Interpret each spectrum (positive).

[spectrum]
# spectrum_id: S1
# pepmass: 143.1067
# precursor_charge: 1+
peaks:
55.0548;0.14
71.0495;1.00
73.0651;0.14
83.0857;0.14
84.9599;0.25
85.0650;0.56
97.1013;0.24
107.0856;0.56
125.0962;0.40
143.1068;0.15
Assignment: Ion C8H15O2+, likely [M+H]+ of C8H14O2; structure open. Estimated probability 0.89. Elutes at 57 s.
Fragment ions: m/z 55.0548 C4H7+ (loss of C4H8O2) | m/z 71.0495 C4H7O+ (loss of C4H8O) | m/z 73.0651 C4H9O+ (loss of C4H6O) | m/z 83.0857 C6H11+ (loss of C2H4O2) | m/z 85.0650 C5H9O+ (loss of C3H6O) | m/z 97.1013 C7H13+ (loss of CH2O2) | m/z 107.0856 C8H11+ (loss of 2 H2O) | m/z 143.1068 C8H15O2+ precursor

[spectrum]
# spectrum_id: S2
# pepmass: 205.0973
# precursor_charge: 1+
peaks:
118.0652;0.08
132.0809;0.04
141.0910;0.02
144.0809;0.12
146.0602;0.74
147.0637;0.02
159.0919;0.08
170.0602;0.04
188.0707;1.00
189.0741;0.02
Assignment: Neutral formula C11H12N2O2 ([M+H]+); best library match Tryptophan, SMILES NC(Cc1c[nH]c2ccccc12)C(=O)O. The isomer O=C(O)CNCc1c[nH]c2ccccc12 fits about as well. Class: Organoheterocyclic compounds > Indoles and derivatives. Elutes at 58 s.
Fragment ions: m/z 118.0652 C8H8N+ (loss of C3H5NO2) | m/z 132.0809 C9H10N+ (loss of C2H3NO2) | m/z 144.0809 C10H10N+ (loss of CH3NO2) | m/z 146.0602 C9H8NO+ (loss of C2H5NO) | m/z 159.0919 C10H11N2+ (loss of CH2O2) | m/z 170.0602 C11H8NO+ (loss of H2O + NH3) | m/z 188.0707 C11H10NO2+ (loss of NH3)

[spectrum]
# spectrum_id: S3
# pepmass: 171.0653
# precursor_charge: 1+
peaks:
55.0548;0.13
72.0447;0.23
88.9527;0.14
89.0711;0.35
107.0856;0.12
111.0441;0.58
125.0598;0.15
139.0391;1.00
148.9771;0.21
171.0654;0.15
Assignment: Ion C8H11O4+, likely [M+H]+ of C8H10O4; structure open. Estimated probability 1.00. Elutes at 60 s.
Fragment ions: m/z 55.0548 C4H7+ | m/z 111.0441 C6H7O2+ (loss of C2H4O2) | m/z 125.0598 C7H9O2+ (loss of CH2O2) | m/z 139.0391 C7H7O3+ (loss of CH4O) | m/z 171.0654 C8H11O4+ precursor

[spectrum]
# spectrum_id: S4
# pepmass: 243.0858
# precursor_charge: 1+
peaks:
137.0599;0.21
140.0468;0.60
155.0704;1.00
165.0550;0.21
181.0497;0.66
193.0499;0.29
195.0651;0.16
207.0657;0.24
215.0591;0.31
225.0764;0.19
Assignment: Ion C11H15O6+, likely [M+H]+ of C11H14O6; structure open. Class: Organooxygen compounds. Estimated probability 0.97. Elutes at 63 s.
Fragment ions: m/z 137.0599 C8H9O2+ | m/z 140.0468 C7H8O3+• | m/z 155.0704 C8H11O3+ (loss of C3H4O3) | m/z 165.0550 C9H9O3+ (loss of C2H6O3) | m/z 181.0497 C9H9O4+ (loss of C2H6O2) | m/z 193.0499 C10H9O4+ (loss of CH6O2) | m/z 195.0651 C10H11O4+ (loss of CH4O2) | m/z 207.0657 C11H11O4+ (loss of 2 H2O) | m/z 225.0764 C11H13O5+ (loss of H2O)
Structure candidates for C11H14O6 [M+H]+, most likely first: 2,3-dihydroxy-1-(4-hydroxy-3,5-dimethoxyphenyl)propan-1-one, COc1cc(C(=O)C(O)CO)cc(OC)c1O 0.48 | methyl 2-hydroxy-2-(4-hydroxy-3,5-dimethoxyphenyl)acetate, COC(=O)C(O)c1cc(OC)c(O)c(OC)c1 0.04 | other 0.48

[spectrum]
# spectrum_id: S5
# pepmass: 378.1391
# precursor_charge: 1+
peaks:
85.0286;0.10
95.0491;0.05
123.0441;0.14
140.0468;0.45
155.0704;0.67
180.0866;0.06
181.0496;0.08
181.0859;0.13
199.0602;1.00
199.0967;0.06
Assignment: Glucosyringic acid, COc1cc(C(=O)O)cc(OC)c1OC1OC(CO)C(O)C(O)C1O or a close isomer (C15H20O10, [M+NH4]+). Class: Tannins. Estimated probability 0.94. Elutes at 63 s.
Fragment ions: m/z 85.0286 C4H5O2+ | m/z 95.0491 C6H7O+ | m/z 123.0441 C7H7O2+ | m/z 140.0468 C7H8O3+• | m/z 155.0704 C8H11O3+ | m/z 180.0866 C6H14NO5+ | m/z 181.0496 C9H9O4+ | m/z 181.0859 C10H13O3+ | m/z 199.0602 C9H11O5+ | m/z 199.0967 C10H15O4+
Structure candidates for C15H20O10 [M+NH4]+, most likely first: Glucosyringic acid, COc1cc(C(=O)O)cc(OC)c1OC1OC(CO)C(O)C(O)C1O 0.40 | Benzoic acid + 1O, 2MeO, O-Hex, COc1cc(C(=O)OC2OC(CO)C(O)C(O)C2O)cc(OC)c1O 0.12 | other 0.48

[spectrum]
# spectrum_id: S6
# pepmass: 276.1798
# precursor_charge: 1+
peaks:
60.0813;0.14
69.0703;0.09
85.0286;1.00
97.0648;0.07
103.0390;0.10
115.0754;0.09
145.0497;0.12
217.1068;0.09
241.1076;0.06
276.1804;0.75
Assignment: [M+H]+ of CAR 6:0;O, C13H25NO5 (rule-based lipid annotation). Elutes at 65 s.
Fragment ions: m/z 60.0813 C3H10N+ | m/z 69.0703 C5H9+ | m/z 85.0286 C4H5O2+ | m/z 97.0648 C6H9O+ | m/z 103.0390 C4H7O3+ | m/z 115.0754 C6H11O2+ | m/z 145.0497 C6H9O4+ | m/z 217.1068 C10H17O5+ (loss of C3H9N) | m/z 276.1804 C13H26NO5+ precursor

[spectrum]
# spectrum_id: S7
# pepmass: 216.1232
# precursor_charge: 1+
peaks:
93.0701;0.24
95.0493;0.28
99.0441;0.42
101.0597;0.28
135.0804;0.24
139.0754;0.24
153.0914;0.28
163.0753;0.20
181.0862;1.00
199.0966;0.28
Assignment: Composition C10H18NO4+; not identified further. Estimated probability 1.00. Elutes at 66 s.
Fragment ions: m/z 93.0701 C7H9+ | m/z 95.0493 C6H7O+ | m/z 99.0441 C5H7O2+ | m/z 101.0597 C5H9O2+ | m/z 135.0804 C9H11O+ (loss of CH7NO3) | m/z 139.0754 C8H11O2+ (loss of C2H7NO2) | m/z 153.0914 C9H13O2+ (loss of CH5NO2) | m/z 163.0753 C10H11O2+ (loss of 2 H2O + NH3) | m/z 181.0862 C10H13O3+ (loss of H2O + NH3) | m/z 199.0966 C10H15O4+ (loss of NH3)

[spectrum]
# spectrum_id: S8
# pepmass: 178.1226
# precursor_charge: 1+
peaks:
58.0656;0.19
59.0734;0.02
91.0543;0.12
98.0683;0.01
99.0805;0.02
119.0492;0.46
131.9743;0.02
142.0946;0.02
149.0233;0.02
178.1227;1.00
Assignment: Composition C11H16NO+; not identified further. Estimated probability 1.00. Elutes at 68 s.
Fragment ions: m/z 58.0656 C3H8N+ | m/z 91.0543 C7H7+ (loss of C4H9NO) | m/z 99.0805 C6H11O+ (loss of C5H5N) | m/z 119.0492 C8H7O+ (loss of C3H9N) | m/z 178.1227 C11H16NO+ precursor
Structure candidates for C11H16NO [M]+, most likely first: (3-formylphenyl)methyl-trimethylazanium, C[N+](C)(C)Cc1cccc(C=O)c1 0.30 | (2-formylphenyl)methyl-trimethylazanium, C[N+](C)(C)Cc1ccccc1C=O 0.27 | trimethyl(phenacyl)azanium, C[N+](C)(C)CC(=O)c1ccccc1 0.16 | (4-formylphenyl)methyl-trimethylazanium, C[N+](C)(C)Cc1ccc(C=O)cc1 0.04 | other 0.23

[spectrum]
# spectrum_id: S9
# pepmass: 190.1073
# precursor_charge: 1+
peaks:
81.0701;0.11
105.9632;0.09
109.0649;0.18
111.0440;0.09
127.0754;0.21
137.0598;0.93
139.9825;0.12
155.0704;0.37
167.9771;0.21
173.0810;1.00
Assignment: Ion C8H16NO4+, likely [M+NH4]+ of C8H12O4; structure open. Estimated probability 0.95. Elutes at 74 s.
Fragment ions: m/z 81.0701 C6H9+ | m/z 109.0649 C7H9O+ (loss of CH7NO3) | m/z 111.0440 C6H7O2+ (loss of C2H9NO2) | m/z 127.0754 C7H11O2+ (loss of CH5NO2) | m/z 137.0598 C8H9O2+ (loss of 2 H2O + NH3) | m/z 155.0704 C8H11O3+ (loss of H2O + NH3) | m/z 173.0810 C8H13O4+ (loss of NH3)

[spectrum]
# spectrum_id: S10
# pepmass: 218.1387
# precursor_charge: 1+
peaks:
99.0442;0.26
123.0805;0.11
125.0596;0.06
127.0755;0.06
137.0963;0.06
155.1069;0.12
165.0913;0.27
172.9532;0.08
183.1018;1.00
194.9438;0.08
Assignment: Ion C10H20NO4+, likely [M+NH4]+ of C10H16O4; structure open. Estimated probability 0.99. Elutes at 76 s.
Fragment ions: m/z 99.0442 C5H7O2+ | m/z 125.0596 C7H9O2+ (loss of C3H11NO2) | m/z 127.0755 C7H11O2+ (loss of C3H9NO2) | m/z 137.0963 C9H13O+ (loss of CH7NO3) | m/z 155.1069 C9H15O2+ (loss of CH5NO2) | m/z 165.0913 C10H13O2+ (loss of 2 H2O + NH3) | m/z 183.1018 C10H15O3+ (loss of H2O + NH3)
Structure candidates for C10H16O4 [M+NH4]+, most likely first: 6,9-dioxo-decanoic acid, CC(=O)CCC(=O)CCCCC(=O)O 0.18 | other 0.82

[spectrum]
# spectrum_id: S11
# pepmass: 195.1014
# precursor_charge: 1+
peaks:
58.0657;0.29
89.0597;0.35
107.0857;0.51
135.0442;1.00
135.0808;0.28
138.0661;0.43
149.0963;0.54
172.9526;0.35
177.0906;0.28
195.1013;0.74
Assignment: Ion C11H15O3+, likely [M+H]+ of C11H14O3; structure open. Estimated probability 0.96. Elutes at 79 s.
Fragment ions: m/z 107.0857 C8H11+ (loss of C3H4O3) | m/z 135.0442 C8H7O2+ (loss of C3H8O) | m/z 135.0808 C9H11O+ (loss of C2H4O2) | m/z 149.0963 C10H13O+ (loss of CH2O2) | m/z 177.0906 C11H13O2+ (loss of H2O) | m/z 195.1013 C11H15O3+ precursor

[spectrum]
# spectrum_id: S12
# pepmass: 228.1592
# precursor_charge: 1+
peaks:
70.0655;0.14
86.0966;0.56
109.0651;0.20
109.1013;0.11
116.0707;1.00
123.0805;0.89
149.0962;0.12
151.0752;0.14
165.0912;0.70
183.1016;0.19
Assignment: Composition C12H22NO3+; not identified further. Estimated probability 1.00. Elutes at 81 s.
Fragment ions: m/z 109.0651 C7H9O+ | m/z 109.1013 C8H13+ | m/z 149.0962 C10H13O+ (loss of C2H9NO2) | m/z 151.0752 C9H11O2+ (loss of C3H11NO) | m/z 165.0912 C10H13O2+ (loss of C2H9NO) | m/z 183.1016 C10H15O3+ (loss of C2H7N)

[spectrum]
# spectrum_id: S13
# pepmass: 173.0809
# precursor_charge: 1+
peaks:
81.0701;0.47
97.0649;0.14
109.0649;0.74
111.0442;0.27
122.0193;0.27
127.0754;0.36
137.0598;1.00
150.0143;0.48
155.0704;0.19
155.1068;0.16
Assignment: Composition C8H13O4+; not identified further. Estimated probability 0.99. Elutes at 83 s.
Fragment ions: m/z 81.0701 C6H9+ (loss of C2H4O4) | m/z 97.0649 C6H9O+ (loss of C2H4O3) | m/z 109.0649 C7H9O+ (loss of CH2O2 + H2O) | m/z 111.0442 C6H7O2+ (loss of C2H6O2) | m/z 127.0754 C7H11O2+ (loss of CH2O2) | m/z 137.0598 C8H9O2+ (loss of 2 H2O) | m/z 155.0704 C8H11O3+ (loss of H2O)

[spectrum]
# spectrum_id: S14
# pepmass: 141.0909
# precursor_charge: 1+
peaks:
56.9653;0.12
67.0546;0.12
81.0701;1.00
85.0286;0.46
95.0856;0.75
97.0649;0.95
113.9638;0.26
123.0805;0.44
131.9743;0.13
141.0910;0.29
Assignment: Composition C8H13O2+; not identified further. Estimated probability 1.00. Elutes at 84 s.
Fragment ions: m/z 67.0546 C5H7+ (loss of C3H6O2) | m/z 81.0701 C6H9+ (loss of C2H4O2) | m/z 85.0286 C4H5O2+ (loss of C4H8) | m/z 95.0856 C7H11+ (loss of CH2O2) | m/z 97.0649 C6H9O+ (loss of C2H4O) | m/z 141.0910 C8H13O2+ precursor

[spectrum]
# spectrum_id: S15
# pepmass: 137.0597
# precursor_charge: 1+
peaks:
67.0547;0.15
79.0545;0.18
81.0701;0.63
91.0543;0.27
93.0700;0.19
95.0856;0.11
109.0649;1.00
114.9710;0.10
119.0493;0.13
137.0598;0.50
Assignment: Composition C8H9O2+; not identified further. Estimated probability 1.00. Elutes at 86 s.
Fragment ions: m/z 67.0547 C5H7+ (loss of C3H2O2) | m/z 79.0545 C6H7+ (loss of C2H2O2) | m/z 81.0701 C6H9+ (loss of C2O2) | m/z 91.0543 C7H7+ (loss of CH2O2) | m/z 93.0700 C7H9+ (loss of CO2) | m/z 109.0649 C7H9O+ (loss of CO) | m/z 119.0493 C8H7O+ (loss of H2O) | m/z 137.0598 C8H9O2+ precursor

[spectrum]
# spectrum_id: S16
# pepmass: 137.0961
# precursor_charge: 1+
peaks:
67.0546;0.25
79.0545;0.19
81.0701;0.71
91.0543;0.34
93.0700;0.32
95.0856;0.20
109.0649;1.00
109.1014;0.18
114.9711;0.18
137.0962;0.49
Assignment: Composition C9H13O+; not identified further. Possibly formed in the source. Estimated probability 1.00. Elutes at 87 s.
Fragment ions: m/z 67.0546 C5H7+ (loss of C4H6O) | m/z 79.0545 C6H7+ (loss of C3H6O) | m/z 81.0701 C6H9+ (loss of C3H4O) | m/z 91.0543 C7H7+ (loss of C2H6O) | m/z 93.0700 C7H9+ (loss of C2H4O) | m/z 95.0856 C7H11+ (loss of C2H2O) | m/z 109.0649 C7H9O+ (loss of C2H4) | m/z 109.1014 C8H13+ (loss of CO) | m/z 137.0962 C9H13O+ precursor

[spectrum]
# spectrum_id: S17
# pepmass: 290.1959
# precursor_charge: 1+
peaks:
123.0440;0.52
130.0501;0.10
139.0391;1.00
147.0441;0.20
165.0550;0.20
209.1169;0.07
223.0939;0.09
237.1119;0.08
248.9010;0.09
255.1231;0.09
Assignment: Unassigned. Elutes at 89 s.

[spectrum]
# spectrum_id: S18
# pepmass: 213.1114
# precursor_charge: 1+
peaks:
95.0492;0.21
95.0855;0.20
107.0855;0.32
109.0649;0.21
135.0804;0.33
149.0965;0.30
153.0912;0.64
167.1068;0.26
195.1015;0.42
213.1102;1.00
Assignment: Unassigned. Elutes at 89 s.

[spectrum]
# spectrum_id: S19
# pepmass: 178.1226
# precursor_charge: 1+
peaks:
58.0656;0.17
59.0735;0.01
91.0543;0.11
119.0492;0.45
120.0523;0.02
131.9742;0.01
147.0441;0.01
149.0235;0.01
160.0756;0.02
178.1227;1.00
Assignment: Composition C11H16NO+; not identified further. Class: Benzene and substituted derivatives. Estimated probability 1.00. Elutes at 90 s.
Fragment ions: m/z 58.0656 C3H8N+ | m/z 91.0543 C7H7+ (loss of C4H9NO) | m/z 119.0492 C8H7O+ (loss of C3H9N) | m/z 178.1227 C11H16NO+ precursor
Structure candidates for C11H16NO [M]+, most likely first: (3-formylphenyl)methyl-trimethylazanium, C[N+](C)(C)Cc1cccc(C=O)c1 0.31 | (2-formylphenyl)methyl-trimethylazanium, C[N+](C)(C)Cc1ccccc1C=O 0.27 | trimethyl(phenacyl)azanium, C[N+](C)(C)CC(=O)c1ccccc1 0.16 | (4-formylphenyl)methyl-trimethylazanium, C[N+](C)(C)Cc1ccc(C=O)cc1 0.04 | other 0.22

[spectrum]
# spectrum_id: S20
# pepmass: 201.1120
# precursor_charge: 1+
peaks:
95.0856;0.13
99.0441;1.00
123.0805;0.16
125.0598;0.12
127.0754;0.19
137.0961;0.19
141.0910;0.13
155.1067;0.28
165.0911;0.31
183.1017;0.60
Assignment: Ion C10H17O4+, likely [M+H]+ of C10H16O4; structure open. Estimated probability 0.92. Elutes at 90 s.
Fragment ions: m/z 95.0856 C7H11+ | m/z 99.0441 C5H7O2+ | m/z 125.0598 C7H9O2+ (loss of C3H8O2) | m/z 127.0754 C7H11O2+ (loss of C3H6O2) | m/z 137.0961 C9H13O+ (loss of CH2O2 + H2O) | m/z 141.0910 C8H13O2+ (loss of C2H4O2) | m/z 155.1067 C9H15O2+ (loss of CH2O2) | m/z 165.0911 C10H13O2+ (loss of 2 H2O) | m/z 183.1017 C10H15O3+ (loss of H2O)
Structure candidates for C10H16O4 [M+H]+, most likely first: 6,9-dioxo-decanoic acid, CC(=O)CCC(=O)CCCCC(=O)O 0.31 | other 0.69

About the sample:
Species: Homo sapiens
MS platform: Q Exactive
Sample metadata: material: vagina; extract: ethanol-water (9:1); clinical group: healthy; method: C18 positive ESI, Q Exactive
Project: Amerindians UrbanizationGradient
Accession: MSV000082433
